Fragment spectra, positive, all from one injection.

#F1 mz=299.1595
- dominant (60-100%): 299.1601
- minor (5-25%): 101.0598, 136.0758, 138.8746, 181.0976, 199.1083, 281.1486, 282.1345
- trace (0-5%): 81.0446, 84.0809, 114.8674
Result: Best ion formula, uncertain: C14H23N2O5+. Estimated probability 0.72. Eluted at 27 s.
Peaks:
  299.1601 precursor
  281.1486 C14H21N2O4+ (loss of H2O)
  199.1083 C9H15N2O3+ (loss of C5H8O2)
  181.0976 C9H13N2O2+ (loss of C5H10O3)
  136.0758 C8H10NO+ (loss of C6H13NO4)
  101.0598 C5H9O2+ (loss of C9H14N2O3)
  84.0809 C5H10N+
  81.0446 C4H5N2+

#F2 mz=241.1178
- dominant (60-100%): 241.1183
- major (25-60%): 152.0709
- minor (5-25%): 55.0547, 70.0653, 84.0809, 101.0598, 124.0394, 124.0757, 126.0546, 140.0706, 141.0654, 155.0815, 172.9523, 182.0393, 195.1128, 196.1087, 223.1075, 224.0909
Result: Composition C11H17N2O4+; not identified further. Estimated probability 0.91. Eluted at 25 s.
Peaks:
  241.1183 precursor
  224.0909 C11H14NO4+ (loss of NH3)
  223.1075 C11H15N2O3+ (loss of H2O)
  195.1128 C10H15N2O2+ (loss of CH2O2)
  155.0815 C7H11N2O2+ (loss of C4H6O2)
  152.0709 C8H10NO2+ (loss of C3H7NO2)
  141.0654 C6H9N2O2+ (loss of C5H8O2)
  140.0706 C7H10NO2+ (loss of C4H7NO2)
  126.0546 C6H8NO2+ (loss of C5H9NO2)
  124.0757 C7H10NO+ (loss of C4H7NO3)
  124.0394 C6H6NO2+ (loss of C5H11NO2)
  101.0598 C5H9O2+ (loss of C6H8N2O2)
  84.0809 C5H10N+ (loss of C6H7NO4)
  70.0653 C4H8N+ (loss of C7H9NO4)
  55.0547 C4H7+ (loss of C7H10N2O4)

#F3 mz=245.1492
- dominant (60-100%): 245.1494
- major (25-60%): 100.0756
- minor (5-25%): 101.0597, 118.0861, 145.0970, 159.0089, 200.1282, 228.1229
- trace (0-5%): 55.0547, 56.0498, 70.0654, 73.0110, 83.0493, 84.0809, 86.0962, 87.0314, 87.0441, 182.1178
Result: Composition C11H21N2O4+; not identified further. Class: Carboxylic acids and derivatives. Estimated probability 1.00. Eluted at 29 s.
Peaks:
  245.1494 precursor
  228.1229 C11H18NO4+ (loss of NH3)
  200.1282 C10H18NO3+ (loss of CH3NO)
  182.1178 C10H16NO2+ (loss of CH5NO2)
  145.0970 C6H13N2O2+ (loss of C5H8O2)
  118.0861 C5H12NO2+ (loss of C6H9NO2)
  101.0597 C5H9O2+ (loss of C6H12N2O2)
  100.0756 C5H10NO+ (loss of C6H11NO3)
  87.0441 C4H7O2+ (loss of C7H14N2O2)
  86.0962 C5H12N+ (loss of C6H9NO4)
  84.0809 C5H10N+ (loss of C6H11NO4)
  83.0493 C5H7O+ (loss of C6H14N2O3)
  70.0654 C4H8N+ (loss of C7H13NO4)
  56.0498 C3H6N+ (loss of C8H15NO4)
  55.0547 C4H7+ (loss of C7H14N2O4)

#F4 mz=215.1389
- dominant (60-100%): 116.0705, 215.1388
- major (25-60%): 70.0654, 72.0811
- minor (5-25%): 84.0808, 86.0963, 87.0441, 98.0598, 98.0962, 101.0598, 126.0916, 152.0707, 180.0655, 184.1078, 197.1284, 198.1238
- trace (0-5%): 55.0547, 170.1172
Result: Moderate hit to Valylproline, C(C)(C)C(N)C(=O)N1CCCC1C(=O)O; C10H18N2O3 as [M+H]+. The formula is firmer than the structure. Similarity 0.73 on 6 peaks. Eluted at 25 s.
Peaks:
  215.1388 precursor
  116.0705 C5H10NO2+ (loss of C5H9NO)
  86.0963 C5H12N+ (loss of C5H7NO3)
  84.0808 C5H10N+ (loss of C5H9NO3)
  72.0811 C4H10N+ (loss of C6H9NO3)
  70.0654 C4H8N+ (loss of C6H11NO3)
  55.0547 C4H7+ (loss of C6H12N2O3)

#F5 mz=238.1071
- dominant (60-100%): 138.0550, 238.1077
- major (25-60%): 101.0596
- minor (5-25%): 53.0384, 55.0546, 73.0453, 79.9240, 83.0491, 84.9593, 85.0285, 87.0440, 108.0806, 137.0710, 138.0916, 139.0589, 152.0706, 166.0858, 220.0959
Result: Likely formula C12H15NO4 ([M+H]+, ion C12H16NO4+). Estimated probability 0.79. Eluted at 26 s.
Peaks:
  238.1077 precursor
  220.0959 C12H14NO3+ (loss of H2O)
  166.0858 C9H12NO2+ (loss of C3H4O2)
  152.0706 C8H10NO2+ (loss of C4H6O2)
  138.0916 C8H12NO+ (loss of C4H4O3)
  138.0550 C7H8NO2+ (loss of C5H8O2)
  108.0806 C7H10N+ (loss of C5H6O4)
  101.0596 C5H9O2+ (loss of C7H7NO2)
  87.0440 C4H7O2+ (loss of C8H9NO2)
  85.0285 C4H5O2+ (loss of C8H11NO2)
  83.0491 C5H7O+ (loss of C7H9NO3)
  55.0546 C4H7+ (loss of C8H9NO4)
  53.0384 C4H5+ (loss of C8H11NO4)

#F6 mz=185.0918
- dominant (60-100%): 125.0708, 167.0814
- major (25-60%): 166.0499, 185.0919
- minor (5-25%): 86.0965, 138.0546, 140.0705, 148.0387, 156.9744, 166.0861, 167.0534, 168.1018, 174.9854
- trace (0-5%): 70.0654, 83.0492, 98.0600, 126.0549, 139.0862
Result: Composition C8H13N2O3+; not identified further. Estimated probability 1.00. Eluted at 25 s.
Peaks:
  185.0919 precursor
  167.0814 C8H11N2O2+ (loss of H2O)
  140.0705 C7H10NO2+ (loss of CH3NO)
  139.0862 C7H11N2O+ (loss of CH2O2)
  138.0546 C7H8NO2+ (loss of CH5NO)
  126.0549 C6H8NO2+ (loss of C2H5NO)
  125.0708 C6H9N2O+ (loss of C2H4O2)
  98.0600 C5H8NO+ (loss of C3H5NO2)
  86.0965 C5H12N+ (loss of C3HNO3)

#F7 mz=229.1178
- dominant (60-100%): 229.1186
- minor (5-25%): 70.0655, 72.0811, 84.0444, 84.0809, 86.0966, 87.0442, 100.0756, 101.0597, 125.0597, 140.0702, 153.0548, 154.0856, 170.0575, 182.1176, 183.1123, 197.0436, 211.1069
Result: Composition C10H17N2O4+; not identified further. Class: Carboxylic acids and derivatives. Estimated probability 0.98. Eluted at 26 s.
Peaks:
  229.1186 precursor
  211.1069 C10H15N2O3+ (loss of H2O)
  183.1123 C9H15N2O2+ (loss of CH2O2)
  170.0575 C8H10O4+•
  154.0856 C8H12NO2+ (loss of C2H5NO2)
  153.0548 C8H9O3+ (loss of C2H8N2O)
  140.0702 C7H10NO2+ (loss of C3H7NO2)
  125.0597 C7H9O2+ (loss of C3H8N2O2)
  101.0597 C5H9O2+ (loss of C5H8N2O2)
  100.0756 C5H10NO+ (loss of C5H7NO3)
  87.0442 C4H7O2+ (loss of C6H10N2O2)
  86.0966 C5H12N+ (loss of C5H5NO4)
  84.0809 C5H10N+ (loss of C5H7NO4)
  84.0444 C4H6NO+ (loss of C6H11NO3)
  72.0811 C4H10N+ (loss of C6H7NO4)
  70.0655 C4H8N+ (loss of C6H9NO4)

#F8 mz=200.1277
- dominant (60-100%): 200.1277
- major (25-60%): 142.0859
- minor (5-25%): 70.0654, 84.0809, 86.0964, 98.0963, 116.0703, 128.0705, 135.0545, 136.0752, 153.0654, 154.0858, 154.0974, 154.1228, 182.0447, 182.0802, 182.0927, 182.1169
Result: Composition C10H18NO3+; not identified further. Estimated probability 0.99. Eluted at 24 s.
Peaks:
  200.1277 precursor
  182.1169 C10H16NO2+ (loss of H2O)
  182.0927 C10H14O3+•
  154.1228 C9H16NO+ (loss of CH2O2)
  154.0858 C8H12NO2+ (loss of C2H6O)
  142.0859 C7H12NO2+ (loss of C3H6O)
  136.0752 C8H10NO+ (loss of C2H8O2)
  128.0705 C6H10NO2+ (loss of C4H8O)
  116.0703 C5H10NO2+ (loss of C5H8O)
  98.0963 C6H12N+ (loss of C4H6O3)
  86.0964 C5H12N+ (loss of C5H6O3)
  84.0809 C5H10N+ (loss of C5H8O3)
  70.0654 C4H8N+ (loss of C6H10O3)

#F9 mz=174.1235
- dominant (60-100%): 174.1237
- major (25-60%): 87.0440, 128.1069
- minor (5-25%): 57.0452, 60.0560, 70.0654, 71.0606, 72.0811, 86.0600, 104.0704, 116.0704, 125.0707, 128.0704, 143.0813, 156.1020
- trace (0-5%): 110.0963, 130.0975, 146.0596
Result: Likely formula C7H15N3O2 ([M+H]+, ion C7H16N3O2+). Class: Carboxylic acids and derivatives. Estimated probability 0.95. Eluted at 25 s.
Candidates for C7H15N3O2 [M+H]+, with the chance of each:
  CN=C(NC)NCCCC(=O)O (in silico): 22%
  not listed: 78%
Peaks:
  174.1237 precursor
  143.0813 C6H11N2O2+ (loss of CH5N)
  130.0975 C5H12N3O+ (loss of C2H4O)
  128.0704 C6H10NO2+ (loss of CH6N2)
  125.0707 C6H9N2O+ (loss of CH7NO)
  116.0704 C5H10NO2+ (loss of C2H6N2)
  104.0704 C4H10NO2+ (loss of C3H6N2)
  87.0440 C4H7O2+ (loss of C3H9N3)
  86.0600 C4H8NO+ (loss of C3H8N2O)
  72.0811 C4H10N+ (loss of C3H6N2O2)
  71.0606 C3H7N2+ (loss of C4H9NO2)
  70.0654 C4H8N+ (loss of C3H8N2O2)
  57.0452 C2H5N2+ (loss of C5H11NO2)

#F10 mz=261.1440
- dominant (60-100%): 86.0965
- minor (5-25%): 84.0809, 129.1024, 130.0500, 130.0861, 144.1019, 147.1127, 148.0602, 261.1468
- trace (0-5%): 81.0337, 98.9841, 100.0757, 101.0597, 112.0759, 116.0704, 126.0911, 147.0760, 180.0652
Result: Likely formula C11H20N2O5 ([M+H]+, ion C11H21N2O5+). Class: Carboxylic acids and derivatives. Estimated probability 0.97. Eluted at 25 s.
Candidates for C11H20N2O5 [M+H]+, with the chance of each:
  Leu-Glu, CC(C)CC(N)C(=O)NC(CCC(=O)O)C(=O)O: 11%
  Isoleucylglutamate, CCC(C)C(N)C(=O)NC(CCC(=O)O)C(=O)O: 5%
  not listed: 84%
Peaks:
  261.1468 precursor
  180.0652 C9H10NO3+ (loss of C2H11NO2)
  148.0602 C5H10NO4+ (loss of C6H11NO)
  147.1127 C6H15N2O2+ (loss of C5H6O3)
  147.0760 C5H11N2O3+ (loss of C6H10O2)
  144.1019 C7H14NO2+ (loss of C4H7NO3)
  130.0861 C6H12NO2+ (loss of C5H9NO3)
  130.0500 C5H8NO3+ (loss of C6H13NO2)
  129.1024 C6H13N2O+ (loss of C5H8O4)
  126.0911 C7H12NO+ (loss of C4H9NO4)
  116.0704 C5H10NO2+ (loss of C6H11NO3)
  112.0759 C6H10NO+ (loss of C5H11NO4)
  101.0597 C5H9O2+ (loss of C6H12N2O3)
  100.0757 C5H10NO+ (loss of C6H11NO4)
  86.0965 C5H12N+ (loss of C6H9NO5)
  84.0809 C5H10N+ (loss of C6H11NO5)
  81.0337 C5H5O+ (loss of C6H16N2O4)

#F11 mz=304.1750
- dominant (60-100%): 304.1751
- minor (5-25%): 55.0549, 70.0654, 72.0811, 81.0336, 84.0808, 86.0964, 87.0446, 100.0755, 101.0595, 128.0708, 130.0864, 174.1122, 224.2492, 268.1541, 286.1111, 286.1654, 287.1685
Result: Composition C14H26NO6+; not identified further. Estimated probability 0.97. Eluted at 26 s.
Peaks:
  304.1751 precursor
  286.1654 C14H24NO5+ (loss of H2O)
  268.1541 C14H22NO4+ (loss of 2 H2O)
  174.1122 C8H16NO3+ (loss of C6H10O3)
  130.0864 C6H12NO2+ (loss of C8H14O4)
  128.0708 C6H10NO2+ (loss of C8H16O4)
  101.0595 C5H9O2+
  100.0755 C5H10NO+
  87.0446 C4H7O2+
  86.0964 C5H12N+
  84.0808 C5H10N+
  81.0336 C5H5O+
  72.0811 C4H10N+
  70.0654 C4H8N+
  55.0549 C4H7+

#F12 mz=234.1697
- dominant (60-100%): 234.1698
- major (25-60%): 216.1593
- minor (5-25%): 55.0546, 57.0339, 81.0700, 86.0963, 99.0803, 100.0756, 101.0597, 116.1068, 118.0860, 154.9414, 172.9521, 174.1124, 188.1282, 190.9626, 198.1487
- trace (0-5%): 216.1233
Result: Likely formula C11H23NO4 ([M+H]+, ion C11H24NO4+). Estimated probability 0.72. Eluted at 24 s.
Peaks:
  234.1698 precursor
  216.1593 C11H22NO3+ (loss of H2O)
  198.1487 C11H20NO2+ (loss of 2 H2O)
  188.1282 C9H18NO3+ (loss of C2H6O)
  174.1124 C8H16NO3+ (loss of C3H8O)
  118.0860 C5H12NO2+ (loss of C6H12O2)
  116.1068 C6H14NO+ (loss of C5H10O3)
  101.0597 C5H9O2+ (loss of C6H15NO2)
  100.0756 C5H10NO+ (loss of C6H14O3)
  99.0803 C6H11O+ (loss of C5H13NO3)
  86.0963 C5H12N+ (loss of C6H12O4)
  81.0700 C6H9+ (loss of C5H15NO4)
  57.0339 C3H5O+ (loss of C8H19NO3)
  55.0546 C4H7+ (loss of C7H17NO4)

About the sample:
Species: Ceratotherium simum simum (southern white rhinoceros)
Instrument: Q Exactive
Latitude and longitude as deposited: 32.88 N, 117.23 W
Setting: zoo
Extract: methanol-water (1:1)
Material: feces
Sex: female
Method: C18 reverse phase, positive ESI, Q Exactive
Health: healthy
Title: SD Zoo - Rhino fecal samples 2019
MassIVE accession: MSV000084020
